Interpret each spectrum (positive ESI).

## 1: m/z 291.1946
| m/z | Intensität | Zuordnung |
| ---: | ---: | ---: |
| 57.0703 | 51 | C4H9+ |
| 67.0545 | 16 | C5H7+ |
| 79.0544 | 10 | C6H7+ |
| 81.0701 | 26 | C6H9+ |
| 85.0649 | 76 | C5H9O+ |
| 91.0542 | 17 | C7H7+ |
| 93.0698 | 21 | C7H9+ |
| 95.0491 | 23 | C6H7O+ |
| 95.0855 | 17 | C7H11+ |
| 107.0490 | 18 | C7H7O+ |
| 107.0853 | 19 | C8H11+ |
| 109.0648 | 8 | C7H9O+ |
| 109.1012 | 26 | C8H13+ |
| 111.0805 | 9 | C7H11O+ |
| 119.0859 | 17 | C9H11+ |
| 121.1010 | 9 | C9H13+ |
| 123.0802 | 9 | C8H11O+ |
| 125.0962 | 9 |  |
| 131.0854 | 18 | C10H11+ |
| 133.1012 | 18 | C10H13+ |
| 135.0806 | 9 | C9H11O+ |
| 137.0963 | 21 | C9H13O+ |
| 145.1021 | 15 |  |
| 147.0802 | 18 | C10H11O+ |
| 149.0962 | 24 | C10H13O+ |
| 157.1012 | 9 | C12H13+ |
| 163.1119 | 25 | C11H15O+ |
| 165.0908 | 10 | C10H13O2+ |
| 171.1166 | 8 | C13H15+ |
| 175.1116 | 8 | C12H15O+ |
| 179.1067 | 16 | C11H15O2+ |
| 189.1273 | 19 | C13H17O+ |
| 207.1385 | 21 | C13H19O2+ loss of C5H8O |
| 245.1907 | 19 |  |
| 273.1841 | 37 | C18H25O2+ loss of H2O |
| 291.1954 | 100 | C18H27O3+ (precursor) |
What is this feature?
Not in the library, but it fragments like FA 18:4 offset by +13.9793 = +O -H2. That gives C18H26O3 ([M+H]+). The link is tentative. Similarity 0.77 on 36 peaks. Eluted at 336 s.

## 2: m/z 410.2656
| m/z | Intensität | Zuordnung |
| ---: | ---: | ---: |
| 83.0855 | 8 | C6H11+ |
| 84.0808 | 9 | C5H10N+ |
| 95.0853 | 6 | C7H11+ |
| 209.0782 | 8 |  |
| 238.2525 | 100 | C16H32N+ |
| 256.2630 | 45 | C16H34NO+ |
| 336.2301 | 6 | C16H35NO4P+ loss of C3H6O2 |
| 392.2548 | 17 | C19H39NO5P+ loss of H2O |
| 410.2658 | 21 | C19H41NO6P+ (precursor) |
Annotation?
Lipid LPE O-14:1 (C19H40NO6P, [M+H]+); chains and positions are not fixed. Eluted at 340 s.

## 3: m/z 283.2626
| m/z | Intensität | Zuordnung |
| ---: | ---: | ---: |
| 55.0548 | 30 | C4H7+ |
| 67.0544 | 54 | C5H7+ |
| 69.0342 | 6 | C4H5O+ |
| 69.0701 | 100 | C5H9+ |
| 71.0858 | 45 | C5H11+ |
| 73.0612 | 6 |  |
| 73.0654 | 7 | C4H9O+ |
| 79.0543 | 32 | C6H7+ |
| 81.0700 | 72 | C6H9+ |
| 83.0492 | 9 | C5H7O+ |
| 83.0860 | 23 | C6H11+ |
| 85.0648 | 10 | C5H9O+ |
| 91.9141 | 7 |  |
| 93.0700 | 46 | C7H9+ |
| 95.0855 | 77 | C7H11+ |
| 97.0646 | 26 | C6H9O+ |
| 97.1011 | 30 | C7H13+ |
| 99.0443 | 16 | C5H7O2+ |
| 99.0804 | 39 | C6H11O+ |
| 107.0854 | 39 | C8H11+ |
| 109.1013 | 47 | C8H13+ |
| 111.1168 | 10 | C8H15+ |
| 121.1010 | 51 | C9H13+ |
| 123.1166 | 14 | C9H15+ |
| 127.1120 | 10 | C8H15O+ |
| 135.1169 | 14 | C10H15+ |
| 139.1118 | 12 | C9H15O+ |
| 149.0960 | 7 |  |
| 149.1324 | 8 | C11H17+ |
| 173.0960 | 8 |  |
| 283.2652 | 13 | C18H35O2+ (precursor) |
Best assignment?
Likely formula C18H34O2 ([M+H]+, ion C18H35O2+). Eluted at 342 s.

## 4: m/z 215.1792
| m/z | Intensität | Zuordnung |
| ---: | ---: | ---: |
| 55.0547 | 1 | C4H7+ |
| 79.0541 | 1 | C6H7+ |
| 81.0700 | 6 | C6H9+ |
| 91.0539 | 3 | C7H7+ |
| 93.0700 | 6 | C7H9+ |
| 95.0854 | 11 | C7H11+ |
| 99.0945 | 1 |  |
| 105.0700 | 11 | C8H9+ |
| 107.0855 | 9 | C8H11+ |
| 109.1010 | 4 | C8H13+ |
| 117.0701 | 1 | C9H9+ loss of C7H14 |
| 119.0854 | 10 | C9H11+ loss of C7H12 |
| 121.1011 | 8 | C9H13+ loss of C7H10 |
| 123.1167 | 1 | C9H15+ loss of C7H8 |
| 131.0853 | 7 | C10H11+ loss of C6H12 |
| 133.1010 | 14 | C10H13+ loss of C6H10 |
| 143.0844 | 1 |  |
| 145.1012 | 15 | C11H13+ loss of C5H10 |
| 147.1162 | 4 | C11H15+ loss of C5H8 |
| 157.1003 | 1 | C12H13+ loss of C4H10 |
| 159.1167 | 17 | C12H15+ loss of C4H8 |
| 173.0959 | 1 |  |
| 173.1324 | 8 | C13H17+ loss of C3H6 |
| 187.1483 | 2 | C14H19+ loss of C2H4 |
| 189.1350 | 1 |  |
| 197.1323 | 1 |  |
| 202.8725 | 1 |  |
| 215.1795 | 100 | C16H23+ (precursor) |
Annotation?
Ion formula C16H23+; adduct and structure open. Eluted at 343 s.

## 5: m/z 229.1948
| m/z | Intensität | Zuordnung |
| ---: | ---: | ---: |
| 57.0339 | 1 |  |
| 67.0544 | 6 | C5H7+ |
| 69.0703 | 1 | C5H9+ |
| 71.9719 | 1 |  |
| 79.0544 | 1 | C6H7+ |
| 81.0699 | 8 | C6H9+ |
| 91.0542 | 1 | C7H7+ |
| 93.0700 | 3 | C7H9+ |
| 95.0856 | 9 | C7H11+ |
| 105.0698 | 5 | C8H9+ |
| 107.0852 | 5 | C8H11+ |
| 109.1010 | 10 | C8H13+ |
| 113.1214 | 1 |  |
| 114.0909 | 1 |  |
| 119.0853 | 8 | C9H11+ |
| 121.1010 | 6 | C9H13+ |
| 123.0800 | 1 |  |
| 124.0868 | 1 |  |
| 131.0856 | 4 | C10H11+ loss of C7H14 |
| 133.1009 | 9 | C10H13+ loss of C7H12 |
| 135.1165 | 9 | C10H15+ loss of C7H10 |
| 145.1006 | 5 | C11H13+ loss of C6H12 |
| 147.1165 | 8 | C11H15+ loss of C6H10 |
| 149.1324 | 5 | C11H17+ loss of C6H8 |
| 159.1166 | 8 | C12H15+ loss of C5H10 |
| 161.1320 | 1 | C12H17+ loss of C5H8 |
| 169.1002 | 1 |  |
| 173.1320 | 13 | C13H17+ loss of C4H8 |
| 183.1168 | 1 |  |
| 185.1319 | 1 | C14H17+ loss of C3H8 |
| 187.1116 | 2 |  |
| 187.1476 | 6 | C14H19+ loss of C3H6 |
| 201.1634 | 5 | C15H21+ loss of C2H4 |
| 211.1475 | 1 |  |
| 229.1949 | 100 | C17H25+ (precursor) |
What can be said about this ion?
Ion formula C17H25+; adduct and structure open. Eluted at 344 s.

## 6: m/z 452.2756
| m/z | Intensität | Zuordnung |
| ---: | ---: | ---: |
| 55.0547 | 6 | C4H7+ |
| 62.0604 | 39 | C2H8NO+ |
| 67.0544 | 5 | C5H7+ |
| 69.0701 | 6 | C5H9+ |
| 79.0543 | 4 | C6H7+ |
| 81.0698 | 17 | C6H9+ |
| 83.0856 | 8 | C6H11+ |
| 93.0696 | 5 | C7H9+ |
| 95.0856 | 15 | C7H11+ |
| 97.1013 | 12 | C7H13+ |
| 107.0854 | 8 | C8H11+ |
| 109.1009 | 6 | C8H13+ |
| 111.0800 | 4 | C7H11O+ |
| 121.1009 | 6 | C9H13+ |
| 123.0805 | 5 | C8H11O+ |
| 125.0965 | 4 | C8H13O+ |
| 135.1164 | 7 | C10H15+ |
| 155.0103 | 7 | C3H8O5P+ |
| 227.1273 | 5 | C12H19O4+ |
| 263.1618 | 20 |  |
| 280.2617 | 4 |  |
| 311.2577 | 100 | C19H35O3+ |
| 411.1980 | 5 |  |
| 429.2090 | 20 |  |
Which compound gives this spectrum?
Lipid: LPE 16:1 (C21H42NO7P, [M+H]+). Double-bond position and branching are not determined. Eluted at 345 s.

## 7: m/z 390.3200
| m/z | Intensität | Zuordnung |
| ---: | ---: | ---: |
| 58.0655 | 22 | C3H8N+ |
| 86.0601 | 81 | C4H8NO+ |
| 88.0756 | 11 | C4H10NO+ |
| 90.0551 | 11 | C3H8NO2+ |
| 93.0698 | 5 | C7H9+ |
| 95.0857 | 7 | C7H11+ |
| 102.0548 | 9 | C4H8NO2+ |
| 104.0700 | 6 | C4H10NO2+ |
| 109.1012 | 7 | C8H13+ |
| 132.0653 | 100 | C5H10NO3+ |
| 133.1014 | 6 | C10H13+ |
| 148.0738 | 6 |  |
| 161.0970 | 6 | C11H13O+ |
| 197.0116 | 8 |  |
| 294.0771 | 7 |  |
| 308.2943 | 5 | C20H38NO+ loss of CH6O4 |
| 354.2979 | 8 |  |
| 372.3135 | 7 |  |
| 373.2359 | 6 |  |
| 390.3213 | 39 | C21H44NO5+ (precursor) |
What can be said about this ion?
Likely formula C21H43NO5 ([M+H]+, ion C21H44NO5+). Eluted at 348 s.

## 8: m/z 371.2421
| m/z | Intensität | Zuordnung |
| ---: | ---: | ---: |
| 55.0547 | 24 | C4H7+ |
| 57.0703 | 100 | C4H9+ |
| 67.0545 | 21 | C5H7+ |
| 79.0543 | 7 | C6H7+ |
| 81.0700 | 11 | C6H9+ |
| 83.0856 | 27 | C6H11+ |
| 93.0699 | 7 | C7H9+ |
| 95.0856 | 6 | C7H11+ |
| 97.1011 | 72 | C7H13+ |
| 107.0855 | 17 | C8H11+ |
| 109.1012 | 23 | C8H13+ |
| 125.0960 | 81 | C8H13O+ |
| 127.1116 | 37 | C8H15O+ |
| 135.0805 | 9 | C9H11O+ |
| 171.1017 | 11 | C9H15O3+ |
| 189.1118 | 52 | C9H17O4+ |
| 227.1278 | 14 | C12H19O4+ |
| 371.2432 | 46 | C20H35O6+ (precursor) |
What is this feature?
Tentative composition C20H35O6+. Eluted at 351 s.

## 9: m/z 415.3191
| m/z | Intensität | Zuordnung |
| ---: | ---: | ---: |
| 55.0547 | 7 | C4H7+ |
| 67.0547 | 6 | C5H7+ |
| 69.0335 | 4 | C4H5O+ |
| 79.0542 | 4 | C6H7+ |
| 81.0701 | 7 | C6H9+ |
| 83.0858 | 17 | C6H11+ |
| 93.0695 | 14 | C7H9+ |
| 95.0490 | 4 | C6H7O+ |
| 97.1011 | 31 | C7H13+ |
| 105.0334 | 19 | C7H5O+ |
| 107.0856 | 19 | C8H11+ |
| 119.0854 | 100 | C9H11+ |
| 125.0961 | 36 | C8H13O+ |
| 145.1015 | 7 | C11H13+ |
| 149.0595 | 42 | C9H9O2+ |
| 159.1171 | 7 | C12H15+ |
| 189.1117 | 13 |  |
| 199.1484 | 4 | C15H19+ |
| 227.1271 | 5 |  |
| 283.0262 | 6 |  |
| 397.3092 | 38 | C27H41O2+ loss of H2O |
| 398.3137 | 5 |  |
| 415.3247 | 5 | C27H43O3+ (precursor) |
Identity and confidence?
Tentative composition C27H43O3+. Likely class: Steroids and steroid derivatives. Eluted at 351 s.

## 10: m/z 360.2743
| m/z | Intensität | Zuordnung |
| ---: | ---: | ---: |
| 60.0448 | 52 | C2H6NO+ |
| 88.0393 | 15 | C3H6NO2+ |
| 106.0498 | 100 | C3H8NO3+ |
Identity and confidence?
Likely formula C19H37NO5 ([M+H]+, ion C19H38NO5+). Likely class: Carboxylic acids and derivatives. Eluted at 352 s.
Ranked candidates for C19H37NO5 [M+H]+: O=C(CCCCCCCCCCCCCCCO)NC(CO)C(=O)O (in silico), p=10% | 3-hydroxyhexadecanoyl serine, CCCCCCCCCCCCCC(O)CC(=O)NC(CO)C(=O)O (in silico), p=4% | not listed, p=86%

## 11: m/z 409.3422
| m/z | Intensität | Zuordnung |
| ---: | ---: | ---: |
| 81.0700 | 6 | C6H9+ |
| 84.0808 | 100 | C5H10N+ |
| 130.0862 | 12 | C6H12NO2+ |
| 135.1165 | 4 | C10H15+ |
| 147.1145 | 4 |  |
| 257.0443 | 5 |  |
| 346.3114 | 4 | C23H40NO+ loss of CH5NO2 |
| 409.3380 | 19 | C24H45N2O3+ (precursor) |
Best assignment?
Likely formula C24H44N2O3 ([M+H]+, ion C24H45N2O3+). Eluted at 355 s.

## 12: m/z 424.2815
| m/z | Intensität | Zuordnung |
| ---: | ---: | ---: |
| 84.0809 | 12 | C5H10N+ |
| 252.2682 | 100 | C17H34N+ |
| 253.2714 | 10 |  |
| 270.2790 | 43 | C17H36NO+ |
| 406.2710 | 15 | C20H41NO5P+ loss of H2O |
| 424.2794 | 19 | C20H43NO6P+ (precursor) |
What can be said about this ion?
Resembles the [M+H]+ spectrum of LPE O-16:1 (m/z 438.2979); the precursor differs by -CH2. So [M+H]+ of C20H42NO6P. Likely change: one CH2 fewer (demethylated form or lower homolog). The link is tentative. Eluted at 356 s.

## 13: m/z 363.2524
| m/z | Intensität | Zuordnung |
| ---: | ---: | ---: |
| 55.0384 | 5 |  |
| 62.9412 | 6 |  |
| 69.0340 | 7 | C4H5O+ |
| 71.0496 | 7 | C4H7O+ |
| 81.0701 | 11 | C6H9+ |
| 85.0650 | 10 | C5H9O+ |
| 93.0697 | 15 | C7H9+ |
| 95.0491 | 8 | C6H7O+ |
| 95.0855 | 35 | C7H11+ |
| 97.0648 | 8 | C6H9O+ |
| 99.0802 | 9 | C6H11O+ |
| 105.0698 | 9 | C8H9+ |
| 107.0855 | 14 | C8H11+ |
| 109.0646 | 11 | C7H9O+ |
| 109.1012 | 13 | C8H13+ |
| 111.0803 | 11 | C7H11O+ |
| 121.0639 | 6 | C8H9O+ |
| 121.1012 | 15 | C9H13+ |
| 123.0804 | 9 | C8H11O+ |
| 125.0602 | 7 | C7H9O2+ |
| 125.0961 | 10 | C8H13O+ |
| 132.8237 | 7 |  |
| 133.1010 | 9 | C10H13+ |
| 135.1170 | 11 | C10H15+ |
| 147.1167 | 10 | C11H15+ |
| 149.0963 | 10 | C10H13O+ |
| 151.1115 | 15 | C10H15O+ |
| 163.1114 | 13 | C11H15O+ |
| 175.1117 | 7 | C12H15O+ |
| 181.1216 | 8 | C11H17O2+ |
| 189.1634 | 7 | C14H21+ |
| 191.1049 | 9 |  |
| 209.1171 | 100 | C12H17O3+ |
| 209.1489 | 8 |  |
| 345.2439 | 9 |  |
| 363.2534 | 70 | C22H35O4+ (precursor) |
Annotation?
Ion formula C22H35O4+; adduct and structure open. Eluted at 358 s.

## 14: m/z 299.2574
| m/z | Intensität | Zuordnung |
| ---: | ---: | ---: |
| 50.9182 | 6 |  |
| 57.0339 | 12 | C3H5O+ |
| 57.0703 | 42 | C4H9+ |
| 60.9548 | 5 |  |
| 69.0701 | 30 | C5H9+ |
| 71.0858 | 41 | C5H11+ |
| 81.0700 | 38 | C6H9+ |
| 83.0856 | 16 | C6H11+ |
| 85.1011 | 24 | C6H13+ |
| 95.0855 | 31 | C7H11+ |
| 97.1009 | 6 | C7H13+ |
| 98.8945 | 5 |  |
| 109.1012 | 11 | C8H13+ |
| 111.1166 | 7 | C8H15+ |
| 171.1173 | 7 |  |
| 282.2781 | 33 |  |
| 299.2582 | 100 | C18H35O3+ (precursor) |
Identity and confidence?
Ion formula C18H35O3+; adduct and structure open. Eluted at 360 s.

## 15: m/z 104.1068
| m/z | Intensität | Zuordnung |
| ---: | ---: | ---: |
| 53.0390 | 3 | C4H5+ loss of CH9NO |
| 58.0655 | 5 | C3H8N+ loss of C2H6O |
| 60.0812 | 23 | C3H10N+ loss of C2H4O |
| 62.9293 | 4 |  |
| 79.0544 | 7 |  |
| 95.0490 | 3 |  |
| 97.0076 | 4 |  |
| 104.1069 | 100 | C5H14NO+ (precursor) |
What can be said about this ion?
Ion formula C5H14NO+; adduct and structure open. Likely class: Organonitrogen compounds. Possibly formed in the source. Eluted at 361 s.

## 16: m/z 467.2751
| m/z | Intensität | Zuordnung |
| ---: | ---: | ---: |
| 67.0545 | 5 | C5H7+ |
| 81.0699 | 12 | C6H9+ |
| 95.0855 | 20 | C7H11+ |
| 97.1010 | 5 | C7H13+ |
| 98.9841 | 54 | H4O4P+ |
| 109.1011 | 13 | C8H13+ |
| 121.1009 | 5 | C9H13+ |
| 155.0103 | 100 | C3H8O5P+ |
| 173.0213 | 24 | C3H10O6P+ |
| 229.0480 | 5 | C6H14O7P+ |
Identity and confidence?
Ion formula C22H44O8P+; adduct and structure open. Likely class: Glycerophospholipids. Eluted at 367 s.

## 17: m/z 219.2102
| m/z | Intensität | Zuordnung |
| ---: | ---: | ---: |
| 55.0547 | 8 | C4H7+ |
| 57.0704 | 5 | C4H9+ |
| 67.0546 | 25 | C5H7+ |
| 69.0701 | 26 | C5H9+ |
| 77.9952 | 5 |  |
| 79.0543 | 23 | C6H7+ |
| 81.0698 | 49 | C6H9+ |
| 83.0856 | 9 | C6H11+ |
| 85.0015 | 5 |  |
| 93.0698 | 44 | C7H9+ |
| 95.0854 | 37 | C7H11+ |
| 96.0887 | 6 |  |
| 105.0697 | 5 | C8H9+ |
| 107.0854 | 52 | C8H11+ |
| 109.1012 | 23 | C8H13+ |
| 119.0858 | 6 | C9H11+ |
| 121.0651 | 7 |  |
| 121.1011 | 62 | C9H13+ loss of C7H14 |
| 123.1168 | 13 | C9H15+ loss of C7H12 |
| 131.0855 | 10 |  |
| 133.1012 | 5 | C10H13+ loss of C6H14 |
| 135.0804 | 8 |  |
| 135.1165 | 87 | C10H15+ loss of C6H12 |
| 137.1322 | 7 | C10H17+ loss of C6H10 |
| 145.1006 | 12 |  |
| 149.0960 | 6 |  |
| 149.1327 | 43 | C11H17+ loss of C5H10 |
| 159.1168 | 25 |  |
| 161.0963 | 6 |  |
| 163.1479 | 27 | C12H19+ loss of C4H8 |
| 177.1641 | 10 | C13H21+ loss of C3H6 |
| 201.1271 | 9 |  |
| 201.1594 | 5 |  |
| 219.2103 | 100 | C16H27+ (precursor) |
Which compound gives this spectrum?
Ion formula C16H27+; adduct and structure open. Eluted at 373 s.

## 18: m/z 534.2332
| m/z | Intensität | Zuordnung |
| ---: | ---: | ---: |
| 105.0333 | 13 | C7H5O+ |
| 149.0597 | 100 | C9H9O2+ |
| 193.0855 | 15 | C11H13O3+ |
Which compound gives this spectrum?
Likely formula C27H32O10 ([M+NH4]+, ion C27H36NO10+). Eluted at 375 s.
Ranked candidates for C27H32O10 [M+NH4]+: O=C(CCCC(=O)OCCOCCOC(=O)c1ccccc1)OCCOCCOC(=O)c1ccccc1 (in silico), p=17% | CC(CC(=O)OCCOCCOC(=O)c1ccccc1)C(=O)OCCOCCOC(=O)c1ccccc1 (in silico), p=3% | not listed, p=80%

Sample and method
Species: Homo sapiens
Mass spectrometer: Q Exactive
Preparation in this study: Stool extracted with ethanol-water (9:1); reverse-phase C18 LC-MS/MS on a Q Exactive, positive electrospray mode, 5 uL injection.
Run details: treatment: sleep restriction/sleep loss; time: visit 2; method: C18 reverse phase, positive mode, Q Exactive; extract: ethanol-water (9:1); material: stool
Data set: ONR Primary - Stool
Keywords: metabolomics, GNPS, Humans, Sleep
